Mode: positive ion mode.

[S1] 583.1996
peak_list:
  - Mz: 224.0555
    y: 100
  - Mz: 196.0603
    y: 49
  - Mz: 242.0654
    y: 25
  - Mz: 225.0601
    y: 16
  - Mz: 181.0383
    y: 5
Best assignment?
Fragments: 242.0654 C10H12NO6+, 224.0555 C10H10NO5+, 196.0603 C9H10NO4+. C22H35N2O16+; most likely C22H31NO16 as [M+NH4]+. No structure assigned. Confidence 0.98. Eluted at 1.8 min.

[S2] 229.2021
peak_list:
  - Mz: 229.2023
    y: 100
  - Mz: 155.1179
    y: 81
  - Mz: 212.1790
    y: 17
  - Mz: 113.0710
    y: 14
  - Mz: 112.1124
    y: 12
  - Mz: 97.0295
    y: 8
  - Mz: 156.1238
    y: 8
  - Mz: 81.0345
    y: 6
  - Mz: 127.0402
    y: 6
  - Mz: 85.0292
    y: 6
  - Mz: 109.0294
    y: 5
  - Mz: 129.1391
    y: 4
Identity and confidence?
C11H25N4O+; most likely C11H24N4O as [M+H]+. No structure assigned. Confidence 0.90. Eluted at 2.2 min.
Structure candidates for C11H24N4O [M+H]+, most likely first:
- 0.15 N-(3-aminopropyl)-N'-(3-isocyanatopropyl)butane-1,4-diamine, NCCCNCCCCNCCCN=C=O
- 0.12 NCCCNCCCCN1CCCNC1=O (in silico)
- 0.03 O=C1NCCCNCCCCNCCCN1 (in silico)
- 0.70 something else

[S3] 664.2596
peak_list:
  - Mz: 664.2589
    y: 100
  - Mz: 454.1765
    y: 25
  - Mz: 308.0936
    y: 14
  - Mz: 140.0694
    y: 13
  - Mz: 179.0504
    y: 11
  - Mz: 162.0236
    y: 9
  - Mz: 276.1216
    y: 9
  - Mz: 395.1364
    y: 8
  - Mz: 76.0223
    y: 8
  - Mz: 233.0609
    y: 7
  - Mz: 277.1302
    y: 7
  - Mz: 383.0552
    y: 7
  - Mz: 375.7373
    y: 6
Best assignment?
Ion formula C30H43NNaO14+; adduct and structure open. Another ion of the same compound would help confirm this. Confidence 0.93. Eluted at 2.3 min.

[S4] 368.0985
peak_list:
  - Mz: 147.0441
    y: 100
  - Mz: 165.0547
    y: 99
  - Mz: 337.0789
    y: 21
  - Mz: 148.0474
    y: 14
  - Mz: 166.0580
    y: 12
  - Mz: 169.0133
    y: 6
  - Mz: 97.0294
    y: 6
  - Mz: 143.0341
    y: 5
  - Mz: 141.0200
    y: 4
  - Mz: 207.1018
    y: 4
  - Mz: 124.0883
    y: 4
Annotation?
Fragment formulas: 169.0133 C7H5O5+, 165.0547 C9H9O3+, 147.0441 C9H7O2+. Ion formula C16H18NO9+; adduct and structure open. Confidence 0.98. Eluted at 2.5 min.

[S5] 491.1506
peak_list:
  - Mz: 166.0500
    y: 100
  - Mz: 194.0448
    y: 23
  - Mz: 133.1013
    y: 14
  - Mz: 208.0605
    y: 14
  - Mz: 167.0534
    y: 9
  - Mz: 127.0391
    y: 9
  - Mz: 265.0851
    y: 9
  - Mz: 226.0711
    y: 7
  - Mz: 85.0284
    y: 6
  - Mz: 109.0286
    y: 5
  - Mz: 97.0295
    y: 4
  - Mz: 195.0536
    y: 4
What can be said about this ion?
Main product ions: 265.0851 C17H13O3+, 208.0605 C10H10NO4+, 194.0448 C9H8NO4+, 166.0500 C8H8NO3+, 133.1013 C10H13+, 127.0391 C6H7O3+. C19H27N2O13+; most likely C19H23NO13 as [M+NH4]+. No structure assigned. Class: Organooxygen compounds. Confidence 0.90. Eluted at 2.7 min.
Structure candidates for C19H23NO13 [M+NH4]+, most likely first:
- 0.15 COc1ccc2c(c1)OC(OC1OC(COC(=O)CC(=O)O)C(O)C(O)C1O)C(=O)N2OC (in silico)
- 0.85 something else

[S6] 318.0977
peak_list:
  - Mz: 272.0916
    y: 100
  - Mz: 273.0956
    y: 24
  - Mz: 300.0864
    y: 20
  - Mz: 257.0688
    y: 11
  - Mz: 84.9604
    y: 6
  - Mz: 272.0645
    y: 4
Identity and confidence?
Main product ions: 300.0864 C16H14NO5+, 272.0916 C15H14NO4+. C16H16NO6+; most likely C16H15NO6 as [M+H]+. No structure assigned. Confidence 0.96. Eluted at 2.8 min.

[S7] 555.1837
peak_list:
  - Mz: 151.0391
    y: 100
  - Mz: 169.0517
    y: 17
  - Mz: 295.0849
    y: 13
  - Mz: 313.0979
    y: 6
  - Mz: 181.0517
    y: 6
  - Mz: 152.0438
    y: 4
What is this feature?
C24H31N2O13+; most likely C24H27NO13 as [M+NH4]+. No structure assigned. Confidence 0.96. Eluted at 2.9 min.
Structure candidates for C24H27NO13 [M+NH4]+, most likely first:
- 0.12 COc1cc(C(=O)OCC2OC(Oc3ccc(C(=O)NCC(=O)O)cc3OC)C(O)C(O)C2O)ccc1O (in silico)
- 0.88 something else

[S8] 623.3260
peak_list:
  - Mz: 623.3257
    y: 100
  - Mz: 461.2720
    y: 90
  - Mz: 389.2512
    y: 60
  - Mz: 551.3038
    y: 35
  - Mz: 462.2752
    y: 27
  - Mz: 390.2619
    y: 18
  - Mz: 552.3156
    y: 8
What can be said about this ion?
Fragment formulas: 551.3038 C32H36FN8+, 390.2619 C19H32N7O2+. C35H40FN8O2+ fits the precursor and fragments; [M+H]+ of C35H39FN8O2. Structure not assigned. Eluted at 3.1 min.

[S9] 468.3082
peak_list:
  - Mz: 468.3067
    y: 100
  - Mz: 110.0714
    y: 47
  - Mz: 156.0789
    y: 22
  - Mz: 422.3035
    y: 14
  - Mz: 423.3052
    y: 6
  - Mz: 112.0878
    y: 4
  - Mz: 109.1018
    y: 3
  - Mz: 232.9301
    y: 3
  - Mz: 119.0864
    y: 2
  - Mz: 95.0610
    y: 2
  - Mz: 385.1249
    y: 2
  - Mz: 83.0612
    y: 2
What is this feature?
Fragment formulas: 422.3035 C23H40N3O4+, 119.0864 C9H11+, 112.0878 C5H10N3+, 110.0714 C5H8N3+, 109.1018 C8H13+, 95.0610 C5H7N2+. C24H42N3O6+; most likely C24H41N3O6 as [M+H]+. No structure assigned. Class: Carboxylic acids and derivatives. Confidence 0.91. Eluted at 3.2 min.

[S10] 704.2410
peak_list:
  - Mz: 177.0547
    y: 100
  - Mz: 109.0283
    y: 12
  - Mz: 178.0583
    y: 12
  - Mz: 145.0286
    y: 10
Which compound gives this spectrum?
Main product ions: 177.0547 C10H9O3+, 145.0286 C9H5O2+, 109.0283 C6H5O2+. C30H42NO18+; most likely C30H38O18 as [M+NH4]+. No structure assigned. Class: Carboxylic acids and derivatives. Confidence 0.99. Eluted at 3.2 min.
Structure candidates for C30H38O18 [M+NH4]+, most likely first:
- 0.08 COc1cc(C=CC(=O)OCC2OC(COC(C)=O)(OC3OC(COC(C)=O)C(OC(C)=O)C(O)C3OC(C)=O)C(O)C2O)ccc1O
- 0.06 COc1cc(C=CC(=O)OC2C(O)C(CO)OC2(COC(C)=O)OC2OC(COC(C)=O)C(O)C(OC(C)=O)C2OC(C)=O)ccc1O
- 0.04 COc1cc(C=CC(=O)OC2C(O)C(CO)OC2(COC(C)=O)OC2OC(COC(C)=O)C(OC(C)=O)C(OC(C)=O)C2O)ccc1O (in silico)
- 0.82 something else

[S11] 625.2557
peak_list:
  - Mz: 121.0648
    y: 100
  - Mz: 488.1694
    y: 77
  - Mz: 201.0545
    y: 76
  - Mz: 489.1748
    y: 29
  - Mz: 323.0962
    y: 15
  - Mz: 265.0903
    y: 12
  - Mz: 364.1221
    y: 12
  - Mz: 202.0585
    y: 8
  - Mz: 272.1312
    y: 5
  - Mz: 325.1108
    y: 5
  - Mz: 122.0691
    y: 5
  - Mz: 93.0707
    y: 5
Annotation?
Peaks explained: 488.1694 C28H26NO7+, 201.0545 C12H9O3+, 121.0648 C8H9O+, 93.0707 C7H9+. C36H37N2O8+; most likely C36H36N2O8 as [M+H]+. No structure assigned. Confidence 0.97. Eluted at 3.5 min.
Structure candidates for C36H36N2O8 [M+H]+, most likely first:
- 0.10 Cannabisin D, COc1cc(C2c3cc(O)c(OC)cc3C=C(C(=O)NCCc3ccc(O)cc3)C2C(=O)NCCc2ccc(O)cc2)ccc1O
- 0.09 Grossamide or its isomer, COc1cc(C2Oc3c(OC)cc(C=CC(=O)NCCc4ccc(O)cc4)cc3C2C(=O)NCCc2ccc(O)cc2)ccc1O
- 0.05 Heliotropamide, COc1cc(C=C2C(=O)N(CCc3ccc(O)cc3)C(c3ccc(O)c(OC)c3)C2C(=O)NCCc2ccc(O)cc2)ccc1O
- 0.05 COc1cc(C=C(C(=O)NCCc2ccc(O)cc2)C(=Cc2ccc(O)c(OC)c2)C(=O)NCCc2ccc(O)cc2)ccc1O
- 0.05 COc1cc(C2c3cc(O)c(OC)cc3C(=CC(=O)NCCc3ccc(O)cc3)C2C(=O)NCCc2ccc(O)cc2)ccc1O
- 0.66 something else

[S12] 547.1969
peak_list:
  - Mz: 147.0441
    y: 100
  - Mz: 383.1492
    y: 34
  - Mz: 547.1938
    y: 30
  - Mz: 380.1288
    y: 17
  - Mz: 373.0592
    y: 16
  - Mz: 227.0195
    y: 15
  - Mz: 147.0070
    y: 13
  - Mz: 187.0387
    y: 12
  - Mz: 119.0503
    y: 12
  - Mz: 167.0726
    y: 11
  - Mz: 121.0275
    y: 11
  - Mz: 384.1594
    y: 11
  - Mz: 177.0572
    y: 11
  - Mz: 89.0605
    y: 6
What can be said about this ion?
Peaks explained: 383.1492 C22H23O6+, 227.0195 C9H7O7+, 187.0387 C11H7O3+, 147.0441 C9H7O2+. Ion formula C31H31O9+; adduct and structure open. Confidence 0.96. Eluted at 3.5 min.

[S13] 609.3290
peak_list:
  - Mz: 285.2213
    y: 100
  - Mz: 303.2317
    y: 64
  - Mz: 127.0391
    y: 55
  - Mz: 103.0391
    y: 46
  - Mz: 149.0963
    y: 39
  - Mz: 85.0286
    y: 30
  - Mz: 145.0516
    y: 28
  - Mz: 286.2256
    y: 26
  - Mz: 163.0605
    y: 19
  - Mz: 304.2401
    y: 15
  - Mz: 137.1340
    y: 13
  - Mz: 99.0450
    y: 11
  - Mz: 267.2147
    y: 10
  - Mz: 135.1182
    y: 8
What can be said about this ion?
Assigned ions: 303.2317 C20H31O2+, 285.2213 C20H29O+, 127.0391 C6H7O3+, 103.0391 C4H7O3+. Ion formula C32H49O11+; adduct and structure open. Confidence 0.92. Eluted at 3.7 min.

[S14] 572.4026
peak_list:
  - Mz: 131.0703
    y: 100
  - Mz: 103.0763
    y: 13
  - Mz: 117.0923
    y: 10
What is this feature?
Fragment formulas: 131.0703 C6H11O3+, 103.0763 C5H11O2+. C27H58NO11+; most likely C27H54O11 as [M+NH4]+. No structure assigned. Class: Organooxygen compounds. Confidence 0.98. Eluted at 4.2 min.
Structure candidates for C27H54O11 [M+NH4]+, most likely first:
- 0.21 CC(O)COC(C)COC(C)COC(C)COC(C)COC(C)COC(C)COC(C)COC(C)C(=O)O (in silico)
- 0.06 CC(O)COC(C)COC(C)COC(C)C(=O)OC(C)COC(C)COC(C)COC(C)COC(C)CO
- 0.04 CC(O)COC(C)COC(C)COC(C)COC(C)COC(C)COC(C)COC(C)COCCC(=O)O
- 0.69 something else

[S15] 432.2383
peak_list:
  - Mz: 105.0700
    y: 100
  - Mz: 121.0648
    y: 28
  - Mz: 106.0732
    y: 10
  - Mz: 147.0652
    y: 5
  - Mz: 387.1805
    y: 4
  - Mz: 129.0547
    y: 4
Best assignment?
Fragment formulas: 387.1805 C22H27O6+, 147.0652 C6H11O4+, 121.0648 C8H9O+, 105.0700 C8H9+. C24H34NO6+; most likely C24H30O6 as [M+NH4]+. No structure assigned. Confidence 0.98. Eluted at 4.4 min.

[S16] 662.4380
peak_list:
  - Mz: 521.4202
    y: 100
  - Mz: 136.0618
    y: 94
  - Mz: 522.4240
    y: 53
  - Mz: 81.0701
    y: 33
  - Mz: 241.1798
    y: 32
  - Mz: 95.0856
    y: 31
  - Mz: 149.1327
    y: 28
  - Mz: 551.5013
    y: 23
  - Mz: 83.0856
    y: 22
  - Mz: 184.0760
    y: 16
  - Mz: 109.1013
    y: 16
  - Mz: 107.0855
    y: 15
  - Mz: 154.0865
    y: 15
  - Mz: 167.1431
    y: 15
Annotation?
Fragments: 521.4202 C32H57O5+, 241.1798 C14H25O3+, 81.0701 C6H9+. Ion formula C34H65NO9P+; adduct and structure open. Class: Glycerophospholipids. Confidence 0.97. Eluted at 5.4 min.

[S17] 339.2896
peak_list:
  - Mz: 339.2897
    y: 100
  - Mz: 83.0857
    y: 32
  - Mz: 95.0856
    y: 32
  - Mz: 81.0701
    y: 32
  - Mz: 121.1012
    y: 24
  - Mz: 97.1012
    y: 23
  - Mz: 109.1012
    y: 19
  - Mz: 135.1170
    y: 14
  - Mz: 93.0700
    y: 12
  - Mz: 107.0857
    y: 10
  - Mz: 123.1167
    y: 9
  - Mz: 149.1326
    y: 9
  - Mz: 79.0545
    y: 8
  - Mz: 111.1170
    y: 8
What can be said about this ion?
Fragments: 121.1012 C9H13+, 95.0856 C7H11+, 83.0857 C6H11+, 81.0701 C6H9+. C21H39O3+; most likely C21H40O4 as [M+H-H2O]+. No structure assigned. Class: Glycerolipids. Confidence 0.96. Eluted at 5.5 min.

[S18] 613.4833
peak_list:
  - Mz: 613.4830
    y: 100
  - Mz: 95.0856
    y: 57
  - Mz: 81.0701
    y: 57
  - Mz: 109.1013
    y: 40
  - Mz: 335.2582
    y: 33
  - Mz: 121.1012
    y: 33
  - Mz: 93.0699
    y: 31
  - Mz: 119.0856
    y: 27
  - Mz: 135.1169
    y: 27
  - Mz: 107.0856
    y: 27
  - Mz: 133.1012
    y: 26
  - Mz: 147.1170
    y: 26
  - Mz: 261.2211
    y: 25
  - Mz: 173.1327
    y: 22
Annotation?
Fragment formulas: 335.2582 C21H35O3+, 109.1013 C8H13+, 95.0856 C7H11+, 81.0701 C6H9+. Ion formula C39H65O5+; adduct and structure open. Class: Glycerolipids. Confidence 1.00. Eluted at 6.2 min.

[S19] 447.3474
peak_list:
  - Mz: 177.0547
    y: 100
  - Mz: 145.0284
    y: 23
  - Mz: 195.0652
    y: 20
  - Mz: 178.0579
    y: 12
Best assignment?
Main product ions: 195.0652 C10H11O4+, 177.0547 C10H9O3+, 145.0284 C9H5O2+. Ion formula C28H47O4+; adduct and structure open. Class: Cinnamic acids and derivatives. Confidence 0.99. Eluted at 6.6 min.

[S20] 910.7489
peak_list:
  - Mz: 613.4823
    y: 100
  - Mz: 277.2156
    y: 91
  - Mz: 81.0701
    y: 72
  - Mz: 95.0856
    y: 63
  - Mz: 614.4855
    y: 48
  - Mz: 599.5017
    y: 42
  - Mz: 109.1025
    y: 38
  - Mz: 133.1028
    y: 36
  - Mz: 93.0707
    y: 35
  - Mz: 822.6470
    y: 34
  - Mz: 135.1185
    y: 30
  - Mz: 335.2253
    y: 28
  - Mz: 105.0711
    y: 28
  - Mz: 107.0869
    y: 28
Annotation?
Ion formula C57H100NO7+; adduct and structure open. Class: Glycerolipids. Confidence 0.97. Eluted at 6.7 min.

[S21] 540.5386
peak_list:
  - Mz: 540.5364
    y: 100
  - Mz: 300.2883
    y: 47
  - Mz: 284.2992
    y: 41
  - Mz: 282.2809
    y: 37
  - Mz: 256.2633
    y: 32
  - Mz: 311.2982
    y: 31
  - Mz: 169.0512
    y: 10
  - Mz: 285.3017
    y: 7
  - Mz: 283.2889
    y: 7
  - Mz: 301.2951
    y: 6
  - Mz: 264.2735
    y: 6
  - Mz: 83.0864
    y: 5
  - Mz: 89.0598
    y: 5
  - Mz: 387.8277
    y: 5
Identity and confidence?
Ion formula C34H70NO3+; adduct and structure open. Confidence 0.98. Eluted at 6.8 min.

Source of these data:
Organism or sample type: Zea mays
Instrument: Q-Exactive
Preparation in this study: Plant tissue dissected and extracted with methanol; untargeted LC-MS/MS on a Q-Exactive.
Extract: methanol
Material: corn plant tissue
Treatment: untreated control
Dataset: Corn-Bacillus Interaction V
Tags: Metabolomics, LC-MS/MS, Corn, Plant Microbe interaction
